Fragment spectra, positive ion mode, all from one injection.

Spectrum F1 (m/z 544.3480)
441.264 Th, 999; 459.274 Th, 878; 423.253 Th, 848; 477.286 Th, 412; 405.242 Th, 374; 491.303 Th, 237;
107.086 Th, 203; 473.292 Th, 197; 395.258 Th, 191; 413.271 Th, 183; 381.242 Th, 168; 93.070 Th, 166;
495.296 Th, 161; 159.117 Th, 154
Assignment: C28H50NO9+; most likely C28H46O9 as [M+NH4]+. No structure assigned. (p = 0.96). Retention time: 8.8 min.
Assigned peaks: 93.070: C7H9+; 107.086: C8H11+; 159.117: C12H15+; 381.242: C25H33O3+; 395.258: C26H35O3+; 441.264: C27H37O5+; 459.274: C27H39O6+ (CH11NO3 lost); 477.286: C27H41O7+ (CH9NO2 lost); 495.296: C27H43O8+ (CH7NO lost)

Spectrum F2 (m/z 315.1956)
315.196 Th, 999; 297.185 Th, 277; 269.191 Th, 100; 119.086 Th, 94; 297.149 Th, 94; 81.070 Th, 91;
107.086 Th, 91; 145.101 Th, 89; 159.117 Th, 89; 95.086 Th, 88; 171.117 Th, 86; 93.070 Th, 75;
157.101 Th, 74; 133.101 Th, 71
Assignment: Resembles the [M+H]+ spectrum of 3,8,12,16-tetramethyl-7,18-dioxatricyclo[13.3.0.06,8]octadeca-2,11,15-trien-17-one (CC1=CCCC2(C)OC2CCC(C)=CC2OC(=O)C(C)=C2CC1, m/z 317.2111); the precursor differs by -H2. Likely C20H26O3, observed as [M+H]+. The link is tentative. Retention time: 9.0 min.
Assigned peaks: 81.070: C6H9+; 93.070: C7H9+; 95.086: C7H11+; 107.086: C8H11+; 119.086: C9H11+; 133.101: C10H13+; 145.101: C11H13+; 157.101: C12H13+; 159.117: C12H15+; 171.117: C13H15+; 269.191: C19H25O+ (CH2O2 lost); 297.185: C20H25O2+ (H2O lost); 315.196: C20H27O3+ (precursor)

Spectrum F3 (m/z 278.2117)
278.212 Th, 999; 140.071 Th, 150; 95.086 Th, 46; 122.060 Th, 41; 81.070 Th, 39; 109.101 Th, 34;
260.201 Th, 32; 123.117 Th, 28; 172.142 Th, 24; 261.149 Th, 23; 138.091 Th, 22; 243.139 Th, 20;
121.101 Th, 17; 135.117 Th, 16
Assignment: The ion is C17H28NO2+. (p = 0.98). Retention time: 9.0 min.
Assigned peaks: 81.070: C6H9+; 95.086: C7H11+; 109.101: C8H13+; 121.101: C9H13+; 122.060: C7H8NO+; 123.117: C9H15+; 135.117: C10H15+; 138.091: C8H12NO+; 140.071: C7H10NO2+; 260.201: C17H26NO+ (H2O lost); 278.212: C17H28NO2+ (precursor)

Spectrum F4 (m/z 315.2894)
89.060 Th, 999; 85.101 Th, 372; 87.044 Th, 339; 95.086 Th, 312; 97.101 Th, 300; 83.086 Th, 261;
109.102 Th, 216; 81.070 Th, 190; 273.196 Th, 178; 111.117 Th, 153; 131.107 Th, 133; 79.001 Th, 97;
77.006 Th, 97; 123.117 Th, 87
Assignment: C19H39O3+; most likely C19H38O3 as [M+H]+. No structure assigned. (p = 0.92). Retention time: 11.2 min.
Assigned peaks: 81.070: C6H9+; 83.086: C6H11+; 85.101: C6H13+; 87.044: C4H7O2+; 95.086: C7H11+; 97.101: C7H13+; 109.102: C8H13+; 111.117: C8H15+; 123.117: C9H15+; 131.107: C7H15O2+

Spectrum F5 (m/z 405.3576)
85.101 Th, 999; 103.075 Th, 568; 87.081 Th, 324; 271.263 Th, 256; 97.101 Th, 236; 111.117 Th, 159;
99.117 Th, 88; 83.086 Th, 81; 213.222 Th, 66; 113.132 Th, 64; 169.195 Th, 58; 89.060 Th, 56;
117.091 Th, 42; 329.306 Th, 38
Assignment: C23H49O5+; most likely C23H48O5 as [M+H]+. No structure assigned. Class: Organooxygen compounds. (p = 0.98). Retention time: 11.6 min.
Ranked candidates for C23H48O5 [M+H]+: 17% CCCCCCCCCCCCOCCOCC(C)OCC(C)OCC(C)O (in silico); 83% not listed
Assigned peaks: 83.086: C6H11+; 85.101: C6H13+; 87.081: C5H11O+; 97.101: C7H13+; 99.117: C7H15+; 103.075: C5H11O2+; 111.117: C8H15+; 113.132: C8H17+; 117.091: C6H13O2+; 169.195: C12H25+; 213.222: C14H29O+; 271.263: C17H35O2+

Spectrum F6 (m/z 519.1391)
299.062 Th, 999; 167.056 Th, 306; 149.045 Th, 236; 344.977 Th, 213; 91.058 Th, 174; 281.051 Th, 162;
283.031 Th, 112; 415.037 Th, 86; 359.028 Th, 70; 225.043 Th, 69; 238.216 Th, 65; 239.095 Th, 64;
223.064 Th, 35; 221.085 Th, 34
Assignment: Unknown. Retention time: 12.5 min.

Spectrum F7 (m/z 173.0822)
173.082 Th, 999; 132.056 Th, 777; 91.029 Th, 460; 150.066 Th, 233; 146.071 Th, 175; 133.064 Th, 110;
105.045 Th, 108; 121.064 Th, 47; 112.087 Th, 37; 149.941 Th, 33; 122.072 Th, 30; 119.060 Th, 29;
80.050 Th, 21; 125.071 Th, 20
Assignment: The ion is C9H9N4+. (p = 0.96). Retention time: 12.7 min.
Assigned peaks: 91.029: C5H3N2+ (C4H6N2 lost); 105.045: C6H5N2+ (C3H4N2 lost); 132.056: C7H6N3+ (C2H3N lost); 133.064: C7H7N3+•; 146.071: C8H8N3+ (HCN lost); 173.082: C9H9N4+ (precursor)

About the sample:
Source given for the study: environmental samples
MS platform: Q Exactive
Study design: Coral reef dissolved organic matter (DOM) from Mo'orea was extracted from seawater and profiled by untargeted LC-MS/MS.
Setting: coral reef, Mo'orea
Material: seawater DOM (PPL extract)
Method: Q Exactive LC-MS/MS, PPL extract
Study: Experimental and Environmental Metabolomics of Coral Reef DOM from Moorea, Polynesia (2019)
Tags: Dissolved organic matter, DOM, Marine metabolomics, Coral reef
